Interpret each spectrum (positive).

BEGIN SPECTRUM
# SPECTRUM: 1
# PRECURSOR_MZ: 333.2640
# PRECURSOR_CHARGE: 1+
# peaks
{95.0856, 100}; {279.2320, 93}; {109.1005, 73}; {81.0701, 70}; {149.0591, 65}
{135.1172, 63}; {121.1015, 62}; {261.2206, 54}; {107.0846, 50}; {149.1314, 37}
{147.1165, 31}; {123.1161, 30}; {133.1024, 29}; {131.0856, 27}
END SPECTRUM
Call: Level 3: related to the [M+H]+ ion of 8-hydroxy-8-(3-octyloxiran-2-yl)octanoic acid, CCCCCCCCC1OC1C(O)CCCCCCC(=O)O, with +H2O (+18.0106 Da). 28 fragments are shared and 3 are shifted. That gives C18H37O5+. The scaffold is a hypothesis. RT = 306 s.
Peak formulas, by exact mass: m/z 81.0701 C6H9+ | m/z 95.0856 C7H11+ | m/z 107.0846 C8H11+ | m/z 109.1005 C8H13+ | m/z 121.1015 C9H13+ | m/z 123.1161 C9H15+ | m/z 131.0856 C10H11+ | m/z 135.1172 C10H15+ loss of C8H22O5 | m/z 147.1165 C11H15+ loss of C7H22O5 | m/z 149.1314 C11H17+ loss of C7H20O5 | m/z 261.2206 C18H29O+ loss of H8O4 | m/z 279.2320 C18H31O2+ loss of 3 H2O

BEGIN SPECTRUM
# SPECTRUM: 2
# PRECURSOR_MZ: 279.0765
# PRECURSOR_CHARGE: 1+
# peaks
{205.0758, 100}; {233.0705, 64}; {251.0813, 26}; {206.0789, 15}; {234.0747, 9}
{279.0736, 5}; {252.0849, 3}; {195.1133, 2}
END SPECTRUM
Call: Likely formula C16H10N2O3 ([M+H]+, ion C16H11N2O3+). (p = 0.99). RT = 306 s.
Candidates for C16H10N2O3 [M+H]+, with the chance of each: 0.17 1-(furan-3-yl)-9H-pyrido[3,4-b]indole-3-carboxylic acid, O=C(O)c1cc2c([nH]c3ccccc32)c(-c2ccoc2)n1 | 0.15 Dehydroxymethylflazine, O=C(O)c1cc2c([nH]c3ccccc32)c(-c2ccco2)n1 | 0.68 other
Peak formulas, by exact mass: m/z 205.0758 C14H9N2+ loss of C2H2O3 | m/z 233.0705 C15H9N2O+ loss of CH2O2 | m/z 251.0813 C15H11N2O2+ loss of CO | m/z 279.0736 C16H11N2O3+ precursor

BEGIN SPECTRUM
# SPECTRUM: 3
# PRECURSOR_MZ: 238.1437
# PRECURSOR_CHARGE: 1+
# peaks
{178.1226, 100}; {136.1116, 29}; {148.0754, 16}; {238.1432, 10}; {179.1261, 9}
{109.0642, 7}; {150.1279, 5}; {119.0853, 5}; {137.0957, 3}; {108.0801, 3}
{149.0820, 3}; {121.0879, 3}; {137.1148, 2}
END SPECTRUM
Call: Likely formula C13H19NO3 ([M+H]+, ion C13H20NO3+). (p = 0.86). RT = 322 s.
Peak formulas, by exact mass: m/z 109.0642 C7H9O+ loss of C6H11NO2 | m/z 119.0853 C9H11+ loss of C4H9NO3 | m/z 136.1116 C9H14N+ loss of C4H6O3 | m/z 148.0754 C9H10NO+ loss of C4H10O2 | m/z 150.1279 C10H16N+ loss of C3H4O3 | m/z 178.1226 C11H16NO+ loss of C2H4O2 | m/z 238.1432 C13H20NO3+ precursor

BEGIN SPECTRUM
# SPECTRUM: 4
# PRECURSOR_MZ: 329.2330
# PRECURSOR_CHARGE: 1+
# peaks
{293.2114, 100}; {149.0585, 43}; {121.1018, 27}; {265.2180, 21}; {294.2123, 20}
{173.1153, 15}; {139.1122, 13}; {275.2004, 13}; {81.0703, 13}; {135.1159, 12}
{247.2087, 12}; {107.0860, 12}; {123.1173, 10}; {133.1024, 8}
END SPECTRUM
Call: The ion is C18H33O5+. Class: Fatty Acyls. (p = 1.00). RT = 356 s.
Peak formulas, by exact mass: m/z 81.0703 C6H9+ | m/z 107.0860 C8H11+ | m/z 121.1018 C9H13+ | m/z 123.1173 C9H15+ | m/z 135.1159 C10H15+ loss of C8H18O5 | m/z 139.1122 C9H15O+ loss of C9H18O4 | m/z 149.0585 C9H9O2+ loss of C9H24O3 | m/z 275.2004 C18H27O2+ loss of 3 H2O | m/z 293.2114 C18H29O3+ loss of 2 H2O

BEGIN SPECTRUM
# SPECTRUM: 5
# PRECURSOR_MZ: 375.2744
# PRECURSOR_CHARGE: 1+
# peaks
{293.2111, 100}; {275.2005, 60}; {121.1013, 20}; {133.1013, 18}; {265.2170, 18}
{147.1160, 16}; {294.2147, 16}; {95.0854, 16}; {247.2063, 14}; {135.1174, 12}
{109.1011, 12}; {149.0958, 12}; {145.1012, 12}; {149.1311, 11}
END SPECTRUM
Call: Likely formula C20H38O6 ([M+H]+, ion C20H39O6+). Class: Fatty Acyls. (p = 0.97). RT = 358 s.
Candidates for C20H38O6 [M+H]+, with the chance of each: 0.12 Dimethyl (+/-)-phloionate, COC(=O)CCCCCCCC(O)C(O)CCCCCCCC(=O)OC | 0.06 CCOC(=O)CCCCCCCC(O)C(O)CCCCCCCC(=O)O (in silico) | 0.82 other
Peak formulas, by exact mass: m/z 95.0854 C7H11+ | m/z 109.1011 C8H13+ | m/z 121.1013 C9H13+ | m/z 133.1013 C10H13+ | m/z 135.1174 C10H15+ | m/z 145.1012 C11H13+ | m/z 147.1160 C11H15+ | m/z 149.0958 C10H13O+ | m/z 247.2063 C17H27O+ loss of C3H12O5 | m/z 275.2005 C18H27O2+ loss of C2H12O4 | m/z 293.2111 C18H29O3+ loss of C2H10O3

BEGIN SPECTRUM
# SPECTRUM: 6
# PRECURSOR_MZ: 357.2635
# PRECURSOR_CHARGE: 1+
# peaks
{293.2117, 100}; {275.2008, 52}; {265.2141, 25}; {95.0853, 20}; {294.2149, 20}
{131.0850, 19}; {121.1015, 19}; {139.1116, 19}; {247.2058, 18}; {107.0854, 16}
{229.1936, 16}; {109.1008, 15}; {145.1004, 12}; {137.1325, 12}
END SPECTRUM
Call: Likely formula C20H36O5 ([M+H]+, ion C20H37O5+). (p = 0.88). RT = 359 s.
Candidates for C20H36O5 [M+H]+, with the chance of each: 0.09 dimethyl 9-oxooctadecanedioate, COC(=O)CCCCCCCCC(=O)CCCCCCCC(=O)OC | 0.06 CCOC(=O)CCCCCCCC(=O)CCCCCCCCC(=O)O (in silico) | 0.85 other
Peak formulas, by exact mass: m/z 95.0853 C7H11+ | m/z 107.0854 C8H11+ | m/z 109.1008 C8H13+ | m/z 121.1015 C9H13+ | m/z 131.0850 C10H11+ | m/z 137.1325 C10H17+ | m/z 139.1116 C9H15O+ | m/z 145.1004 C11H13+ | m/z 247.2058 C17H27O+ loss of C3H10O4 | m/z 275.2008 C18H27O2+ loss of C2H10O3 | m/z 293.2117 C18H29O3+ loss of C2H8O2

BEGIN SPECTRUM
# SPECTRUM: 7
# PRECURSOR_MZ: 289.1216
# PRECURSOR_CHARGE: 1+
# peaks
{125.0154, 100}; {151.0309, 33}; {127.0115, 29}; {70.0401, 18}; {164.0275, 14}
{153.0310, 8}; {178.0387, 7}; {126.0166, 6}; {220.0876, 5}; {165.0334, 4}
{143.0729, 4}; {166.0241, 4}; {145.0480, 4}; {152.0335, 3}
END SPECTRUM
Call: Best structure, with high confidence: Myclobutanil, CCCCC(C#N)(Cn1cncn1)c1ccc(Cl)cc1 (C15H17ClN4, [M+H]+). Class: Benzene and substituted derivatives. (p = 0.98). RT = 365 s.
Candidates for C15H17ClN4 [M+H]+, with the chance of each: 0.98 Myclobutanil, CCCCC(C#N)(Cn1cncn1)c1ccc(Cl)cc1 | 0.02 other
Peak formulas, by exact mass: m/z 125.0154 C7H6Cl+ chlorobenzyl | m/z 151.0309 C9H8Cl+ loss of C6H10N4 | m/z 220.0876 C13H15ClN+ loss of C2H3N3

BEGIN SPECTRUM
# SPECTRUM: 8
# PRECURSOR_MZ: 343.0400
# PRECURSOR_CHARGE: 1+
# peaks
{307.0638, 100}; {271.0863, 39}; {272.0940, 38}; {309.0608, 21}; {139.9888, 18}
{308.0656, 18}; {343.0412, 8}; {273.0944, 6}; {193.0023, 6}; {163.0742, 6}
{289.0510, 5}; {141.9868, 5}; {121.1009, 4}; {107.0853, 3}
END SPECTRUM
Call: Best structure, with high confidence: Boscalid, O=C(Nc1ccccc1-c1ccc(Cl)cc1)c1cccnc1Cl (C18H12Cl2N2O, [M+H]+). Class: Benzene and substituted derivatives. (p = 0.90). RT = 372 s.
Candidates for C18H12Cl2N2O [M+H]+, with the chance of each: 0.90 Boscalid, O=C(Nc1ccccc1-c1ccc(Cl)cc1)c1cccnc1Cl | 0.10 other
Peak formulas, by exact mass: m/z 139.9888 C6H3ClNO+ | m/z 307.0638 C18H12ClN2O+ loss of HCl | m/z 343.0412 C18H13Cl2N2O+ precursor

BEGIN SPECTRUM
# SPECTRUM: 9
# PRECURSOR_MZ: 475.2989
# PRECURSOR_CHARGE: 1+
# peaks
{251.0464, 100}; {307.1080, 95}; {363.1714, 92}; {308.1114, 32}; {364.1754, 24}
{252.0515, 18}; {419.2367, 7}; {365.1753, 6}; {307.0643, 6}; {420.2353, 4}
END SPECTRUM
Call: Likely formula C28H43O4P ([M+H]+, ion C28H44O4P+). Class: Organic phosphoric acids and derivatives. (p = 0.90). RT = 499 s.
Candidates for C28H43O4P [M+H]+, with the chance of each: 0.30 bis(2,4-ditert-butylphenyl) hydrogen phosphate, CC(C)(C)c1ccc(OP(=O)(O)Oc2ccc(C(C)(C)C)cc2C(C)(C)C)c(C(C)(C)C)c1 | 0.07 bis(2,6-ditert-butylphenyl) hydrogen phosphate, CC(C)(C)c1cccc(C(C)(C)C)c1OP(=O)(O)Oc1c(C(C)(C)C)cccc1C(C)(C)C | 0.04 CC(C)(C)CC(C)(C)c1ccc(OP(=O)(O)Oc2ccc(C(C)(C)CC(C)(C)C)cc2)cc1 | 0.03 bis(3,5-ditert-butylphenyl) hydrogen phosphate, CC(C)(C)c1cc(OP(=O)(O)Oc2cc(C(C)(C)C)cc(C(C)(C)C)c2)cc(C(C)(C)C)c1 | 0.56 other
Peak formulas, by exact mass: m/z 251.0464 C12H12O4P+ | m/z 307.1080 C16H20O4P+ loss of C12H24 | m/z 363.1714 C20H28O4P+ loss of C8H16

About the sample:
Source given for the study: food fermentation metagenome
Instrument: maXis
Preparation in this study: Ethanol extraction of fermented liquids; C18 reversed-phase UHPLC, Bruker maXis Impact, positive polarity LC-MS/MS.
Setting: beverage
Method: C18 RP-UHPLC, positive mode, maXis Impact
Material: Wine_table_red
Extract: ethanol
Food ontology: cabernet sauvignon, red
Dataset: GFOP - Food - Plate3 fermentedLQ
MassIVE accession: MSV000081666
